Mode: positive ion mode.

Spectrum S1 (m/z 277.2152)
> 50 %: 79.054 [C6H7+], 93.070 [C7H9+], 107.085 [C8H11+], 121.101 [C9H13+], 135.117 [C10H15+], 213.923, 277.215 [C18H29O2+ precursor]
10–50 %: 55.055 [C4H7+], 57.070 [C4H9+], 67.054 [C5H7+], 69.070 [C5H9+], 81.070 [C6H9+], 83.085 [C6H11+], 91.054 [C7H7+], 95.085 [C7H11+], 105.070 [C8H9+], 109.101 [C8H13+], 119.086 [C9H11+], 123.117 [C9H15+], 133.101 [C10H13+], 136.120, 147.044, 147.117 [C11H15+], 149.023, 149.132 [C11H17+], 165.055, 231.933, 236.938
Best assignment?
Composition C18H29O2+; not identified further. Class: Fatty Acyls. Retention time: 301 s.

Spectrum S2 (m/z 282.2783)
> 50 %: 282.278 [C18H36NO+ precursor]
10–50 %: 57.070 [C4H9+], 59.050 [C3H7O+], 60.045 [C2H6NO+], 69.071 [C5H9+], 71.086 [C5H11+], 81.070 [C6H9+], 83.086 [C6H11+], 89.060, 95.086 [C7H11+], 97.102 [C7H13+], 103.076, 109.102 [C8H13+], 111.082 [C7H11O+], 111.118 [C8H15+], 133.088, 147.004, 240.272, 242.288, 247.245
≤ 10 %: 55.055 [C4H7+], 60.075, 90.977, 93.070 [C7H9+], 103.014, 214.992, 219.866
What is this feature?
Composition C18H36NO+; not identified further. Retention time: 396 s.

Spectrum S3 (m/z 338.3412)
> 50 %: 338.342 [C22H44NO+ precursor]
10–50 %: 57.070 [C4H9+], 69.071 [C5H9+], 71.086 [C5H11+], 81.071 [C6H9+], 83.086 [C6H11+], 85.102 [C6H13+], 95.086 [C7H11+], 97.101 [C7H13+], 109.102 [C8H13+], 111.118 [C8H15+], 135.004, 184.890, 203.067, 321.318
≤ 10 %: 62.982, 67.055 [C5H7+], 77.052, 97.066 [C6H9O+], 98.105, 107.087, 117.879, 123.118 [C9H15+], 135.118 [C10H15+], 160.911, 184.983, 213.770, 312.375
Which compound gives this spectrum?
Composition C22H44NO+; not identified further. Retention time: 378 s.

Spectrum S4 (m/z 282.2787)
> 50 %: 69.070 [C5H9+], 282.278 [C18H36NO+ precursor]
10–50 %: 55.055 [C4H7+], 57.071 [C4H9+], 60.045 [C2H6NO+], 71.086 [C5H11+], 81.070 [C6H9+], 83.086 [C6H11+], 89.060, 97.065 [C6H9O+], 97.102 [C7H13+], 103.014, 103.076, 111.117 [C8H15+], 133.087, 239.152, 240.271, 242.287
≤ 10 %: 53.970, 59.050 [C3H7O+], 79.883, 84.090, 90.977, 95.086 [C7H11+], 109.102 [C8H13+], 135.154, 247.244 [C18H31+ (loss of H2O + NH3)]
Best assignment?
Composition C18H36NO+; not identified further. Retention time: 385 s.

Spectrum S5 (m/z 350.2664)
> 50 %: 304.260 [C18H35NNaO+ (loss of CH2O2)], 350.267 [C19H37NNaO3+ precursor]
10–50 %: 305.268
≤ 10 %: 57.071 [C4H9+], 71.086 [C5H11+], 85.102 [C6H13+], 89.060, 90.977, 135.044, 146.941, 147.004, 195.125, 214.994, 311.129
What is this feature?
Composition C19H37NNaO3+; not identified further. Another ion of the same compound would help confirm this. Retention time: 427 s.

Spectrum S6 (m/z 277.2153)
> 50 %: 67.054 [C5H7+], 69.070 [C5H9+], 81.034 [C5H5O+], 81.070 [C6H9+], 93.070 [C7H9+], 95.049 [C6H7O+], 107.085 [C8H11+], 151.112 [C10H15O+], 277.215 [C18H29O2+ precursor]
10–50 %: 55.055 [C4H7+], 79.054 [C6H7+], 83.049 [C5H7O+], 83.086 [C6H11+], 91.054 [C7H7+], 95.085 [C7H11+], 105.070 [C8H9+], 109.065 [C7H9O+], 109.101 [C8H13+], 119.086 [C9H11+], 121.101 [C9H13+], 133.101 [C10H13+], 135.117 [C10H15+], 147.117 [C11H15+], 149.133 [C11H17+], 161.132 [C12H17+], 165.127 [C11H17O+], 179.143 [C12H19O+ (loss of C6H10O)], 231.210 [C17H27+ (loss of CH2O2)]
What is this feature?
Composition C18H29O2+; not identified further. Retention time: 313 s.

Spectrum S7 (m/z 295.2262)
> 50 %: 67.054 [C5H7+], 81.070 [C6H9+], 93.070 [C7H9+], 95.085 [C7H11+], 97.101 [C7H13+], 107.085 [C8H11+], 125.096, 133.065 [C9H9O+], 277.215 [C18H29O2+ (loss of H2O)]
10–50 %: 55.055 [C4H7+], 69.070 [C5H9+], 71.086 [C5H11+], 79.054 [C6H7+], 83.086 [C6H11+], 91.054 [C7H7+], 99.080 [C6H11O+], 105.070 [C8H9+], 109.101 [C8H13+], 111.080 [C7H11O+], 119.086 [C9H11+], 121.101 [C9H13+], 133.101 [C10H13+], 135.117 [C10H15+], 147.117 [C11H15+], 151.112 [C10H15O+], 189.112, 278.219, 295.225 [C18H31O3+ precursor]
Annotation?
Composition C18H31O3+; not identified further. Retention time: 282 s.

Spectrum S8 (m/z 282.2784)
> 50 %: 83.086 [C6H11+], 282.277 [C18H36NO+ precursor]
10–50 %: 55.055 [C4H7+], 57.071 [C4H9+], 59.050 [C3H7O+], 60.045 [C2H6NO+], 69.071 [C5H9+], 71.086 [C5H11+], 89.060, 90.977, 95.087 [C7H11+], 97.102 [C7H13+], 103.076, 111.118 [C8H15+], 146.940, 147.004, 240.272, 242.286
≤ 10 %: 67.055 [C5H7+], 73.029, 81.070 [C6H9+], 85.102 [C6H13+], 109.102 [C8H13+], 121.102 [C9H13+], 133.087, 135.119, 239.152, 259.945
What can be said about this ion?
Composition C18H36NO+; not identified further. Retention time: 441 s.

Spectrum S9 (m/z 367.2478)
> 50 %: 67.054 [C5H7+], 71.086, 81.070 [C6H9+], 93.070 [C7H9+], 95.085 [C7H11+], 107.085 [C8H11+], 109.101 [C8H13+], 123.080, 125.096, 133.101 [C10H13+], 151.112 [C10H15O+], 275.199 [C18H27O2+ (loss of C3H8O3)], 293.210 [C18H29O3+ (loss of C3H6O2)], 367.253
10–50 %: 55.055 [C4H7+], 57.070, 69.070 [C5H9+], 79.054 [C6H7+], 97.065 [C6H9O+], 97.101 [C7H13+], 99.044, 99.080, 105.070 [C8H9+], 119.085 [C9H11+], 121.101 [C9H13+], 135.118, 145.101 [C11H13+], 149.096 [C10H13O+]
Annotation?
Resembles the [M+H-H2O]+ spectrum of FA 18:2;O3 (m/z 311.2217); the precursor differs by +C3H4O. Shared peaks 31, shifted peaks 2. Ion formula C21H35O5+. Treat the relationship as a lead only. Retention time: 294 s.

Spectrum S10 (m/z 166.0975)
> 50 %: 124.087 [C6H10N3+ (loss of C2H2O)], 125.082
10–50 %: 69.045 [C3H5N2+ (loss of C5H7NO)], 107.061 [C6H7N2+ (loss of C2H5NO)], 120.081, 125.073, 148.087 [C8H10N3+ (loss of H2O)], 166.100
≤ 10 %: 59.061, 83.061 [C4H7N2+ (loss of C4H5NO)], 84.045, 97.077, 107.050, 109.077, 121.066, 121.077, 122.072, 125.973, 150.067
Identity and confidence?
Ion C8H12N3O+, likely [M+H]+ of C8H11N3O; structure open. Retention time: 378 s.
Ranked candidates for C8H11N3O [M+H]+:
- N-(2,5-dimethylpyrimidin-4-yl)acetamide, CC(=O)Nc1nc(C)ncc1C (in silico): 0.09
- CC(=O)Nc1cnc(C)nc1C (in silico): 0.04
- CC(=O)Nc1nc(C)cnc1C (in silico): 0.04
- something else: 0.83

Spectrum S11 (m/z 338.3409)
> 50 %: 338.341 [C22H44NO+ precursor]
10–50 %: 55.055 [C4H7+], 57.071 [C4H9+], 69.070 [C5H9+], 71.086 [C5H11+], 81.071 [C6H9+], 83.086 [C6H11+], 85.102, 95.086 [C7H11+], 97.102 [C7H13+], 111.117 [C8H15+], 121.102 [C9H13+], 135.005, 135.118 [C10H15+], 299.127
≤ 10 %: 60.045, 62.982, 97.065, 109.102 [C8H13+], 111.081 [C7H11O+], 114.092, 149.134, 163.149 [C12H19+], 184.890, 198.185, 283.928, 303.306 [C22H39+ (loss of H2O + NH3)], 321.318
Which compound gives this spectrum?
Tentative: FA 22:1 amide (C22H43NO, [M+H]+). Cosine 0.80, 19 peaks. Retention time: 368 s.

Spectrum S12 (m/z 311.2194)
> 50 %: 81.070 [C6H9+], 95.085 [C7H11+], 99.044 [C5H7O2+]
10–50 %: 57.070 [C4H9+], 67.054 [C5H7+], 69.070 [C5H9+], 71.049 [C4H7O+], 71.086 [C5H11+], 83.086 [C6H11+], 93.070 [C7H9+], 99.080 [C6H11O+], 107.049 [C7H7O+], 107.086 [C8H11+], 109.101 [C8H13+], 111.081 [C7H11O+], 119.086 [C9H11+], 121.103, 123.080, 125.096, 127.112 [C8H15O+], 133.101 [C10H13+], 135.117 [C10H15+], 137.096 [C9H13O+], 147.117 [C11H15+], 151.112 [C10H15O+], 155.106 [C9H15O2+], 275.204, 293.214
Identity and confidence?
Composition C18H31O4+; not identified further. Retention time: 281 s.
Ranked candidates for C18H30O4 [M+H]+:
- Sterebin A, CC(=O)C=CC1C(C)(O)C(O)C(O)C2C(C)(C)CCCC21C: 0.10
- something else: 0.90

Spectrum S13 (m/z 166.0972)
> 50 %: 124.087 [C6H10N3+ (loss of C2H2O)], 125.083
10–50 %: 69.045 [C3H5N2+ (loss of C5H7NO)], 83.060 [C4H7N2+ (loss of C4H5NO)], 120.081, 125.073, 166.097 [C8H12N3O+ precursor]
≤ 10 %: 59.061 [C2H7N2+], 84.045, 97.077 [C5H9N2+ (loss of C3H3NO)], 107.061 [C6H7N2+ (loss of C2H5NO)], 109.077, 121.085, 123.093, 148.078, 148.089, 149.072
Which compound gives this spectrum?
Ion C8H12N3O+, likely [M+H]+ of C8H11N3O; structure open. Retention time: 410 s.
Ranked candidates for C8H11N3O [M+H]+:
- N-(2,5-dimethylpyrimidin-4-yl)acetamide, CC(=O)Nc1nc(C)ncc1C (in silico): 0.09
- CC(=O)Nc1cnc(C)nc1C (in silico): 0.04
- CC(=O)Nc1nc(C)cnc1C (in silico): 0.04
- something else: 0.83

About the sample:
Organism: Homo sapiens
Instrument: Q Exactive
Preparation in this study: C18 reversed-phase UHPLC on a Thermo Q Exactive, positive polarity LC-MS/MS acquisition.
Material: feces
Method: C18 RP-UHPLC, positive mode, Q Exactive
Data set: ONR HumanStudy
Repository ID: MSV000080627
